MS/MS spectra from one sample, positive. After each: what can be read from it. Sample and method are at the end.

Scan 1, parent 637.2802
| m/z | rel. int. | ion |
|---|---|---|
| 350.1696 | 100 |  |
| 217.0812 | 45 |  |
| 185.0913 | 35 | C8H13N2O3+ |
| 253.1173 | 29 |  |
| 351.1725 | 22 |  |
| 157.0963 | 19 | C7H13N2O2+ |
| 288.1178 | 16 | C11H18N3O6+ |
| 421.2068 | 14 |  |
| 189.0859 | 12 |  |
| 169.0966 | 7 | C8H13N2O2+ |
| 312.1169 | 7 | C13H18N3O6+ |
| 332.1586 | 6 | C17H22N3O4+ |
| 70.0658 | 6 | C4H8N+ |
| 637.2794 | 6 | C28H41N6O11+ precursor |
| 141.1015 | 6 | C7H13N2O+ |
| 166.0853 | 5 | C9H12NO2+ |
| 385.1705 | 5 |  |
| 218.0841 | 5 |  |
Call: Likely formula C28H40N6O11 ([M+H]+, ion C28H41N6O11+). Class: Polypeptides. Confidence 0.98. It comes off at 3.0 min.
Possible structures for C28H40N6O11 [M+H]+ (probability): CC(NC(=O)C(CC(=O)O)NC(=O)C(N)C(C)O)C(=O)N1CCCC1C(=O)NC(CO)C(=O)NC(Cc1ccccc1)C(=O)O (in silico), p=0.10 | none of these, p=0.90

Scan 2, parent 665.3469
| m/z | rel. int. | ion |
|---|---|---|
| 136.0749 | 100 | C8H10NO+ |
| 292.1273 | 66 | C14H18N3O4+ |
| 227.1739 | 55 | C12H23N2O2+ |
| 258.1075 | 49 | C10H16N3O5+ |
| 259.0918 | 48 |  |
| 276.1188 | 45 |  |
| 199.1793 | 38 | C11H23N2O+ |
| 439.1781 | 36 |  |
| 181.0956 | 33 | C9H13N2O2+ |
| 665.3432 | 18 | C31H49N6O10+ precursor |
| 422.1540 | 16 | C19H24N3O8+ |
| 86.0966 | 16 | C5H12N+ |
| 293.1274 | 11 | C18H17N2O2+ |
| 241.0817 | 9 |  |
| 390.2373 | 9 |  |
| 249.1598 | 9 |  |
| 423.1543 | 8 |  |
| 228.1767 | 8 |  |
Call: Likely formula C31H48N6O10 ([M+H]+, ion C31H49N6O10+). Confidence 0.97. It comes off at 3.0 min.
Possible structures for C31H48N6O10 [M+H]+ (probability): CC(C)CC(N)C(=O)NC(CC(C)C)C(=O)NC(Cc1ccc(O)cc1)C(=O)NC(CCC(N)=O)C(=O)NC(CCC(=O)O)C(=O)O, p=0.17 | CCC(C)C(NC(=O)C(N)CC(C)C)C(=O)NC(Cc1ccc(O)cc1)C(=O)NC(CCC(N)=O)C(=O)NC(CCC(=O)O)C(=O)O (in silico), p=0.04 | CCC(C)C(N)C(=O)NC(C(=O)NC(Cc1ccc(O)cc1)C(=O)NC(CCC(N)=O)C(=O)NC(CCC(=O)O)C(=O)O)C(C)CC (in silico), p=0.04 | none of these, p=0.75

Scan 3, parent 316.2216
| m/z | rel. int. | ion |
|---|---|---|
| 86.0963 | 100 | C5H12N+ |
| 132.1013 | 50 | C6H14NO2+ (loss of C9H16N2O2) |
| 157.1328 | 46 | C8H17N2O+ (loss of C7H13NO3) |
| 188.0701 | 26 |  |
| 203.1380 | 18 | C9H19N2O3+ (loss of C6H11NO) |
| 159.0917 | 9 | C10H11N2+ (loss of C5H19NO4) |
| 146.0614 | 7 |  |
| 185.1269 | 7 | C9H17N2O2+ (loss of C6H13NO2) |
| 87.0996 | 5 |  |
| 204.1401 | 4 |  |
| 158.1354 | 3 |  |
Call: Likely formula C15H29N3O4 ([M+H]+, ion C15H30N3O4+). Confidence 0.97. It comes off at 3.2 min.
Possible structures for C15H29N3O4 [M+H]+ (probability): Leu-Ala-Leu, CC(C)CC(N)C(=O)NC(C)C(=O)NC(CC(C)C)C(=O)O, p=0.13 | Leu-Ala-Ile, CCC(C)C(NC(=O)C(C)NC(=O)C(N)CC(C)C)C(=O)O, p=0.04 | Ile-Ala-Leu, CCC(C)C(N)C(=O)NC(C)C(=O)NC(CC(C)C)C(=O)O, p=0.04 | Ile-Ala-Ile, CCC(C)C(N)C(=O)NC(C)C(=O)NC(C(=O)O)C(C)CC, p=0.03 | none of these, p=0.76

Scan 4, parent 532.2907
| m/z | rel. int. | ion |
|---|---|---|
| 478.2579 | 100 | C26H40NO5S+ (loss of 3 H2O) |
| 479.2604 | 32 |  |
| 126.0209 | 31 | C2H8NO3S+ |
| 335.2340 | 26 | C24H31O+ (loss of C2H15NO7S) |
| 460.2487 | 23 | C26H38NO4S+ (loss of H8O4) |
| 307.2399 | 21 | C23H31+ |
| 253.1925 | 16 | C19H25+ |
| 197.1314 | 11 | C15H17+ |
| 353.2445 | 10 | C24H33O2+ (loss of C2H13NO6S) |
| 224.0570 | 10 |  |
| 461.2503 | 10 |  |
| 199.1473 | 10 | C15H19+ |
| 213.1609 | 10 | C16H21+ |
| 480.2607 | 9 |  |
| 336.2382 | 9 |  |
| 148.0020 | 8 |  |
| 496.2694 | 8 | C26H42NO6S+ (loss of 2 H2O) |
| 350.1382 | 7 |  |
Call: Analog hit: a known compound | CC(CCC(O)C(C)C(=O)NCCS(=O)(=O)O)C1CCC2C3C(O)CC4CC(O)CCC4(C)C3CC(O)C12C | [M+H]+ | delta -42.0470 | -C3H6. That gives C26H45NO8S ([M+H]+). Treat the relationship as a lead only. It comes off at 4.1 min.

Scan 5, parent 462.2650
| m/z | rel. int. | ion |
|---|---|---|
| 337.2492 | 100 | C24H33O+ (loss of C2H7NO3S) |
| 462.2653 | 98 | C26H40NO4S+ precursor |
| 126.0213 | 89 | C2H8NO3S+ |
| 199.1461 | 54 | C15H19+ |
| 319.2408 | 52 |  |
| 208.0618 | 49 | C7H14NO4S+ |
| 227.1415 | 46 | C16H19O+ |
| 227.1781 | 37 | C17H23+ |
| 209.1303 | 34 | C16H17+ |
| 159.1170 | 32 | C12H15+ |
| 213.1616 | 32 | C16H21+ |
| 338.2512 | 31 |  |
| 185.1300 | 26 | C14H17+ |
| 157.1009 | 22 | C12H13+ |
| 211.1445 | 21 |  |
| 248.0949 | 18 | C10H18NO4S+ |
| 241.1956 | 17 |  |
| 320.2417 | 17 |  |
Call: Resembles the [M+H-H2O]+ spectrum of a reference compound (CC(CCC(=O)NCCS(=O)(=O)O)C1CCC2C3CCC4CCCCC4(C)C3CC(O)C12C, m/z 466.2986); the precursor differs by -H4. That gives C26H40NO4S+. The formula is firmer than the structure. It comes off at 4.4 min.

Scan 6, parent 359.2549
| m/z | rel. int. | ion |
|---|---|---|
| 341.2451 | 100 | C23H33O2+ (loss of H2O) |
| 171.1150 | 23 | C13H15+ (loss of C10H20O3) |
| 213.1622 | 23 | C16H21+ (loss of C7H14O3) |
| 281.2235 | 20 | C21H29+ (loss of C2H6O3) |
| 342.2470 | 19 |  |
| 199.1461 | 16 | C15H19+ (loss of C8H16O3) |
| 145.0981 | 15 |  |
| 159.1157 | 14 | C12H15+ |
| 239.1785 | 14 | C18H23+ (loss of C5H12O3) |
| 185.1299 | 12 | C14H17+ (loss of C9H18O3) |
| 231.1355 | 12 | C15H19O2+ (loss of C8H16O) |
| 254.2008 | 12 |  |
| 133.1003 | 11 | C10H13+ |
| 227.1754 | 11 |  |
| 259.1683 | 10 | C17H23O2+ (loss of C6H12O) |
| 173.1303 | 10 | C13H17+ (loss of C10H18O3) |
| 323.2347 | 10 | C23H31O+ (loss of 2 H2O) |
| 147.1166 | 8 | C11H15+ |
Call: Level 2: C23H38O5 | [M+H-2H2O]+ | CC(CC(=O)O)C1CCC2C3C(O)CC4CC(O)CCC4(C)C3CC(O)C12C. It comes off at 4.9 min.

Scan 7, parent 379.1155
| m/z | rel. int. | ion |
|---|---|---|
| 165.0173 | 100 | C8H5O4+ |
| 183.0269 | 16 | C8H7O5+ (loss of C14H12O) |
| 273.0728 | 16 | C15H13O5+ (loss of C7H6O) |
| 153.0176 | 9 | C7H5O4+ |
| 166.0193 | 9 |  |
| 285.0744 | 8 | C16H13O5+ (loss of C6H6O) |
| 147.0408 | 5 |  |
| 107.0488 | 5 | C7H7O+ |
| 274.0767 | 3 |  |
Call: Likely formula C22H18O6 ([M+H]+, ion C22H19O6+). Confidence 0.97. It comes off at 5.1 min.
Possible structures for C22H18O6 [M+H]+ (probability): Phelligrin A, O=C1CC(c2ccc(O)cc2)Oc2cc(O)c(Cc3ccccc3O)c(O)c21, p=0.13 | O=C1CC(c2ccc(O)cc2)Oc2c(Cc3ccccc3O)c(O)cc(O)c21 (in silico), p=0.04 | none of these, p=0.83

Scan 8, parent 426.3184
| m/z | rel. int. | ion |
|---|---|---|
| 355.2600 | 100 | C24H35O2+ (loss of H9NO3) |
| 356.2636 | 29 |  |
| 373.2730 | 8 | C24H37O3+ (loss of 2 H2O + NH3) |
| 245.1519 | 7 |  |
| 213.1629 | 7 | C16H21+ |
| 411.2175 | 6 |  |
| 337.2534 | 5 | C24H33O+ (loss of H11NO4) |
| 147.1154 | 5 | C11H15+ |
| 199.1471 | 4 | C15H19+ |
| 159.1137 | 4 |  |
| 227.1790 | 4 | C17H23+ (loss of C7H21NO5) |
| 357.2648 | 3 |  |
| 247.1693 | 3 |  |
| 319.2388 | 3 |  |
| 145.1019 | 3 | C11H13+ |
| 173.1309 | 3 | C13H17+ |
Call: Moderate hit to cholic acid, CC(CCC(=O)O)C1CCC2C3C(O)CC4CC(O)CCC4(C)C3CC(O)C12C; C24H40O5 as [M+NH4]+. The formula is firmer than the structure. It comes off at 5.2 min.

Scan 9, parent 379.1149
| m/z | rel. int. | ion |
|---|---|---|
| 165.0174 | 100 | C8H5O4+ |
| 181.0478 | 58 | C9H9O4+ (loss of C13H10O2) |
| 107.0488 | 34 | C7H7O+ |
| 183.0263 | 22 | C8H7O5+ (loss of C14H12O) |
| 163.0365 | 20 | C9H7O3+ |
| 273.0753 | 20 | C15H13O5+ (loss of C7H6O) |
| 285.0719 | 17 | C16H13O5+ (loss of C6H6O) |
| 139.0391 | 16 | C7H7O3+ |
| 287.0890 | 9 | C16H15O5+ (loss of C6H4O) |
| 147.0421 | 9 | C9H7O2+ |
| 193.0506 | 7 |  |
| 182.0547 | 7 |  |
| 153.0177 | 7 | C7H5O4+ |
| 166.0239 | 7 |  |
| 274.0843 | 6 |  |
| 269.0811 | 5 | C16H13O4+ (loss of C6H6O2) |
Call: Likely formula C22H18O6 ([M+H]+, ion C22H19O6+). Class: Diarylheptanoids. Confidence 0.97. It comes off at 5.4 min.
Possible structures for C22H18O6 [M+H]+ (probability): Phelligrin A, O=C1CC(c2ccc(O)cc2)Oc2cc(O)c(Cc3ccccc3O)c(O)c21, p=0.11 | none of these, p=0.89

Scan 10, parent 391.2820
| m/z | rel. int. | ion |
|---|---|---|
| 309.2560 | 100 | C23H33+ (loss of CH6O4) |
| 355.2617 | 56 | C24H35O2+ (loss of 2 H2O) |
| 145.1007 | 51 | C11H13+ |
| 337.2517 | 24 | C24H33O+ (loss of 3 H2O) |
| 199.1466 | 23 | C15H19+ (loss of C9H20O4) |
| 310.2581 | 21 |  |
| 215.1784 | 21 | C16H23+ (loss of C8H16O4) |
| 149.1323 | 19 | C11H17+ |
| 213.1627 | 18 | C16H21+ (loss of C8H18O4) |
| 147.1145 | 16 | C11H15+ |
| 201.1611 | 14 | C15H21+ (loss of C9H18O4) |
| 161.1324 | 14 | C12H17+ |
| 159.1171 | 13 | C12H15+ |
| 356.2651 | 11 |  |
| 319.2386 | 11 | C24H31+ (loss of H8O4) |
| 245.1501 | 10 | C16H21O2+ (loss of C8H18O2) |
| 119.0853 | 10 | C9H11+ |
| 185.1320 | 10 | C14H17+ |
Call: [M+H]+, C24H38O4, CC(CCC(=O)O)C1CCC2C3CCC4CC(O)CCC4(C)C3CC(=O)C12C, 12-Ketolithocholic acid [level 2] A positional isomer or stereoisomer could give the same spectrum. Class: Lipids and lipid-like molecules > Steroids and steroid derivatives. It comes off at 5.7 min.

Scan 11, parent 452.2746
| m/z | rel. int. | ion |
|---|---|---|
| 311.2562 | 100 | C19H35O3+ (loss of C2H8NO4P) |
| 312.2608 | 22 |  |
| 280.2617 | 18 | C18H34NO+ (loss of C3H9O6P) |
| 155.0101 | 5 | C3H8O5P+ |
| 216.0599 | 4 |  |
| 173.0207 | 4 |  |
| 237.2194 | 3 |  |
| 121.1000 | 3 |  |
Call: LPE 16:1, C21H42NO7P, [M+H]+; lysophosphatidylethanolamine by its class-specific fragments. It comes off at 6.0 min.

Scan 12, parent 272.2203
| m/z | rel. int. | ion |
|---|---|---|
| 90.0548 | 100 | C3H8NO2+ (loss of C12H22O) |
| 95.0850 | 21 | C7H11+ (loss of C8H19NO3) |
| 109.1004 | 13 | C8H13+ (loss of C7H17NO3) |
| 81.0699 | 9 | C6H9+ (loss of C9H21NO3) |
| 85.1007 | 4 | C6H13+ (loss of C9H17NO3) |
| 71.0857 | 3 |  |
| 183.1723 | 3 | C12H23O+ (loss of C3H7NO2) |
Call: C15H29NO3, [M+H]+, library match (level 2). SMILES CCCCCCCCCCCC(=O)NC(C)C(=O)O Ambiguous: N-Dodecanoyl-N-methylglycine fits too. It comes off at 6.4 min.

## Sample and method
Organism or sample type: Mus musculus
MS platform: impact
Study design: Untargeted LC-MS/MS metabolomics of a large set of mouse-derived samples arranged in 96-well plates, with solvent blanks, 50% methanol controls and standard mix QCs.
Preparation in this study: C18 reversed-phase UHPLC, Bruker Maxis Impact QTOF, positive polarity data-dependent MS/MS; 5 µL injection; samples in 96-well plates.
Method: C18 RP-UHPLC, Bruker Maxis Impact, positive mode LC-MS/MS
Tags: GNPS, Metabolomics, mus musculus
